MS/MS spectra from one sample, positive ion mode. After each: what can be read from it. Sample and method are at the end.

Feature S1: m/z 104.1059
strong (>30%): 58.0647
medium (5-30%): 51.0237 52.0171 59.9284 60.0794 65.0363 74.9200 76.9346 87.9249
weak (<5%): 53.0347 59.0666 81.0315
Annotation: Main product ions: 60.0794 C3H10N+, 58.0647 C3H8N+. Ion formula C5H14NO+; adduct and structure open. May be an in-source fragment. Retention 361 s.

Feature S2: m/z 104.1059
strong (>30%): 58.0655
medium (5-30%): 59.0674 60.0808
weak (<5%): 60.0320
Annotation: Main product ions: 60.0808 C3H10N+, 58.0655 C3H8N+. Ion formula C5H14NO+; adduct and structure open. Retention 16 s.

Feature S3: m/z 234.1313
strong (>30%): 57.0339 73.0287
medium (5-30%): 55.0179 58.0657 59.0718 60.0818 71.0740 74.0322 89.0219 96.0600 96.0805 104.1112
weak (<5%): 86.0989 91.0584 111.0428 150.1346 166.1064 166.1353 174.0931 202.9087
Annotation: Peaks explained: 73.0287 C3H5O2+, 60.0818 C3H10N+, 58.0657 C3H8N+, 57.0339 C3H5O+. Ion formula C10H20NO5+; adduct and structure open. Retention 362 s.
Chance of each structure: C[N+](C)(C)CCOC(=O)C(O)CCC(=O)O as [M]+ (in silico) (0.09) | Hydroxypropionylcarnitine, C[N+](C)(C)CC(CC(=O)[O-])OC(=O)CCO as [M+H]+ (0.06) | not listed (0.85)

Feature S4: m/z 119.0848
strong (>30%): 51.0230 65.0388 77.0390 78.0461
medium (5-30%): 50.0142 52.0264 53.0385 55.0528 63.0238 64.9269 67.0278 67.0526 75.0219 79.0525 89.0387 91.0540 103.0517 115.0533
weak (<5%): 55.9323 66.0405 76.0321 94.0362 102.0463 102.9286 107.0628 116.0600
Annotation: Assigned ions: 91.0540 C7H7+, 77.0390 C6H5+, 65.0388 C5H5+, 63.0238 C5H3+, 53.0385 C4H5+, 51.0230 C4H3+. Ion formula C9H11+; adduct and structure open. Retention 168 s.

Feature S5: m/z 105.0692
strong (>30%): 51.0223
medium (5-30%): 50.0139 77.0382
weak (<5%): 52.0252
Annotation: Peaks explained: 77.0382 C6H5+, 51.0223 C4H3+. Ion formula C8H9+; adduct and structure open. Retention 36 s.

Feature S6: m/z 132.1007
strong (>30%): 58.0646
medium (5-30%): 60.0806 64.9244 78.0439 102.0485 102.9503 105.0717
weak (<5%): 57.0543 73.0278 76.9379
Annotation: Fragments: 60.0806 C3H10N+, 58.0646 C3H8N+. Ion formula C6H14NO2+; adduct and structure open. Retention 321 s.
Chance of each structure: Beta-alanine betaine, C[N+](C)(C)CCC(=O)[O-] as [M]+ (0.26) | Alanine betaine, CC(C(=O)[O-])[N+](C)(C)C as [M+H]+ (0.06) | (3-hydroxy-2-oxopropyl)-trimethylazanium, C[N+](C)(C)CC(=O)CO as [M]+ (0.06) | (2-methoxy-2-oxoethyl)-trimethylazanium, COC(=O)C[N+](C)(C)C as [M]+ (0.04) | not listed (0.58)

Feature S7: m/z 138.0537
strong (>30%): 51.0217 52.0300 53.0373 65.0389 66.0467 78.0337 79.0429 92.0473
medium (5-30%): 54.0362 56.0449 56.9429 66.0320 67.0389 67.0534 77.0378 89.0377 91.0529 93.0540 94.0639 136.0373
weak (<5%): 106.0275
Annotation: Peaks explained: 78.0337 C5H4N+, 51.0217 C4H3+. Ion formula C7H8NO2+; adduct and structure open. Retention 253 s.

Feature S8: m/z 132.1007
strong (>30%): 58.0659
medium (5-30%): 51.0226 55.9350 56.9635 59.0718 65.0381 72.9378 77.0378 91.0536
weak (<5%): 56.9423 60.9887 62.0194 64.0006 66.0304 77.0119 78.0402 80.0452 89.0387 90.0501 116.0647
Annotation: Main product ions: 58.0659 C3H8N+, 51.0226 C4H3+. Ion formula C6H14NO2+; adduct and structure open. Retention 71 s.

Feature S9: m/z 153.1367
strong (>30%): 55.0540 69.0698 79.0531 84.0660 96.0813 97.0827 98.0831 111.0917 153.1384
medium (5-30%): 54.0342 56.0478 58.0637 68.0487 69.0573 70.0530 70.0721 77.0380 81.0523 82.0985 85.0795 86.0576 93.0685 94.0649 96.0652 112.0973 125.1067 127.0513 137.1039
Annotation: Fragment formulas: 111.0917 C6H11N2+, 55.0540 C4H7+. Tentative: 1,8-Diazabicyclo[5.4.0]undec-7-ene (C9H16N2, [M+H]+), C1CCC2=NCCCN2CC1, or a close isomer. Retention 360 s.

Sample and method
Organism listed for the study: Marine sponges, algae and tunicates
Study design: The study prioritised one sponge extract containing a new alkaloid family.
Method: UPLC-QTOF MS/MS, Agilent 6545
Material: marine sponge n-BuOH extract
Extract: n-BuOH partition of EtOH extract
Study: Marine Specimens Lab
